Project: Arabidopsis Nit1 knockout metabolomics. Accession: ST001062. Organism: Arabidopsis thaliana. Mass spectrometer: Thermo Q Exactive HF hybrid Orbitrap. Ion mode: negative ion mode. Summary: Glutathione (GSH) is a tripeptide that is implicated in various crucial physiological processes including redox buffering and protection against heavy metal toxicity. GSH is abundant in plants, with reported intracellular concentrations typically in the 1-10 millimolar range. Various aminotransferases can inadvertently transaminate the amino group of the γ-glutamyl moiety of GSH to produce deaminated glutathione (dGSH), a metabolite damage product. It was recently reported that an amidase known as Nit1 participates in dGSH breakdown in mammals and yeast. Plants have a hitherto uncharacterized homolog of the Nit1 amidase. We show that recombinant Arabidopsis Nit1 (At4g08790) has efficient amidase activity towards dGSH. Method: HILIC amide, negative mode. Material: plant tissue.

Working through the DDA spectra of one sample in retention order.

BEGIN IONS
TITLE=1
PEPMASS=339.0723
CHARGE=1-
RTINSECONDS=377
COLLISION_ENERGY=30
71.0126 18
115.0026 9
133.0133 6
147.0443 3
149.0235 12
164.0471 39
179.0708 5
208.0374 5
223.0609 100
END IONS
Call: Neutral formula C15H16O9 ([M-H]-); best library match Sinapoyl malate, SMILES C(=Cc1cc(OC)c(O)c(OC)c1)C(=O)OC(CC(=O)O)C(=O)O.
Annotated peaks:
  m/z 71.0126 C3H3O2-
  m/z 115.0026 C4H3O4- (*C(CC(=O)O)C(=O)O)
  m/z 133.0133 C4H5O5- (*OC(CC(=O)O)C(=O)O)
  m/z 147.0443 C9H7O2-
  m/z 149.0235 C8H5O3-
  m/z 179.0708 C10H11O3- (*C=Cc1cc(OC)c(O)c(OC)c1)
  m/z 223.0609 C11H11O5- (*OC(=O)C=Cc1cc(OC)c(O)c(OC)c1)

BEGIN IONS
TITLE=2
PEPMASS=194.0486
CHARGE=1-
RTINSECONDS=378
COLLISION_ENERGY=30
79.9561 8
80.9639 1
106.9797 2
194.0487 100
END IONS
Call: Best structure, with high confidence: MES, O=S(=O)(O)CCN1CCOCC1 (C6H13NO4S, [M-H]-). (p = 0.91).
Possible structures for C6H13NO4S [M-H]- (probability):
  MES, O=S(=O)(O)CCN1CCOCC1 91%
  not listed 9%
Annotated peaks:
  m/z 80.9639 HO3S-
  m/z 106.9797 C2H3O3S-
  m/z 194.0487 precursor

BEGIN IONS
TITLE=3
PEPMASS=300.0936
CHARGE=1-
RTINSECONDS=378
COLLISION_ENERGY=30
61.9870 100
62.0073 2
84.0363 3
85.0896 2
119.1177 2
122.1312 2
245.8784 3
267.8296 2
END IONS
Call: No annotation.

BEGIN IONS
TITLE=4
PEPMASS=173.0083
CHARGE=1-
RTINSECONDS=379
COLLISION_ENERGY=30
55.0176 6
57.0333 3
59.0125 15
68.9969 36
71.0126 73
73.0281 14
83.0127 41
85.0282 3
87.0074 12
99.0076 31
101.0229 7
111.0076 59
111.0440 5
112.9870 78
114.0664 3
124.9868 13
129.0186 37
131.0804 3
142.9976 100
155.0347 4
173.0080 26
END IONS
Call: C6H6O6, [M-H]-: Dehydroascorbic acid or an isomer (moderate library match). O=C1OC(C(O)CO)C(=O)C1=O. Class: Lactones.
Annotated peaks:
  m/z 55.0176 C3H3O-
  m/z 57.0333 C3H5O-
  m/z 59.0125 C2H3O2-
  m/z 68.9969 C3HO2-
  m/z 71.0126 C3H3O2-
  m/z 73.0281 C3H5O2-
  m/z 83.0127 C4H3O2-
  m/z 85.0282 C4H5O2-
  m/z 87.0074 C3H3O3-
  m/z 99.0076 C4H3O3-
  m/z 111.0076 C5H3O3-
  m/z 112.9870 C4HO4-
  m/z 129.0186 C5H5O4-
  m/z 142.9976 C5H3O5-
  m/z 173.0080 precursor

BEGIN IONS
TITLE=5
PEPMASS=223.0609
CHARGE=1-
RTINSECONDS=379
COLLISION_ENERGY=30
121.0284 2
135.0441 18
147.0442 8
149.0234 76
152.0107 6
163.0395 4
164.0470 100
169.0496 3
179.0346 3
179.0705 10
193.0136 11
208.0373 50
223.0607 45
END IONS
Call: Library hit: Sinapic acid; C11H12O5; [M-H]-; COc1cc(C=CC(=O)O)cc(OC)c1O. Belongs to Phenylpropanoids and polyketides / Cinnamic acids and derivatives. Co-elutes with 1, which gives this ion as a fragment: possibly formed in the source.
Annotated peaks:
  m/z 135.0441 C8H7O2-
  m/z 149.0234 C8H5O3-
  m/z 163.0395 C9H7O3- coumarate
  m/z 169.0496 C8H9O4-
  m/z 179.0705 C10H11O3-
  m/z 193.0136 C9H5O5-
  m/z 223.0607 precursor

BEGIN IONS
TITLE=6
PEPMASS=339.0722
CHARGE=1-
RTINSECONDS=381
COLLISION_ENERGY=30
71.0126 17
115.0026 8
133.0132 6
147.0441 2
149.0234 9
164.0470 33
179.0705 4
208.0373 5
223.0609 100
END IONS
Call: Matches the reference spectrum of Sinapoyl malate. Formula C15H16O9, ion [M-H]-, structure COc1cc(C=CC(=O)OC(CC(=O)O)C(=O)O)cc(OC)c1O. (Cinnamic acids and derivatives).
Annotated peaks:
  m/z 71.0126 C3H3O2-
  m/z 115.0026 C4H3O4- (*C(CC(=O)O)C(=O)O)
  m/z 133.0132 C4H5O5- (*OC(CC(=O)O)C(=O)O)
  m/z 147.0441 C9H7O2-
  m/z 149.0234 C8H5O3-
  m/z 179.0705 C10H11O3- (*C=Cc1cc(OC)c(O)c(OC)c1)
  m/z 223.0609 C11H11O5- (*OC(=O)C=Cc1cc(OC)c(O)c(OC)c1)

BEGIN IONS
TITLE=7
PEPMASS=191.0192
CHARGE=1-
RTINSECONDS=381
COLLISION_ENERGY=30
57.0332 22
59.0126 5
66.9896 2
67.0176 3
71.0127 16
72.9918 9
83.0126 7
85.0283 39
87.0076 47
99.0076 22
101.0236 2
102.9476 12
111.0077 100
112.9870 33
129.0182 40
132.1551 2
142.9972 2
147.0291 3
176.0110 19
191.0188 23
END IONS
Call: Formula C6H8O7, ion [M-H]-. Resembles Citric acid (O=C(O)CC(O)(CC(=O)O)C(=O)O) but not peak for peak; possibly an isomer.
Annotated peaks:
  m/z 57.0332 C3H5O-
  m/z 59.0126 C2H3O2-
  m/z 67.0176 C4H3O-
  m/z 85.0283 C4H5O2-
  m/z 87.0076 C3H3O3-
  m/z 111.0077 C5H3O3-
  m/z 129.0182 C5H5O4-
  m/z 147.0291 C5H7O5-
  m/z 191.0188 precursor

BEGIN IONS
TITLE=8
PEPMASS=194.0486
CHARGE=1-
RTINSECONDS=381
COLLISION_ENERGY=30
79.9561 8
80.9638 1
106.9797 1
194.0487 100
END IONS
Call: Best structure, with high confidence: MES, O=S(=O)(O)CCN1CCOCC1 (C6H13NO4S, [M-H]-). (p = 0.91).
Possible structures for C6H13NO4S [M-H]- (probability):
  MES, O=S(=O)(O)CCN1CCOCC1 91%
  not listed 9%
Annotated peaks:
  m/z 80.9638 HO3S-
  m/z 106.9797 C2H3O3S-
  m/z 194.0487 precursor
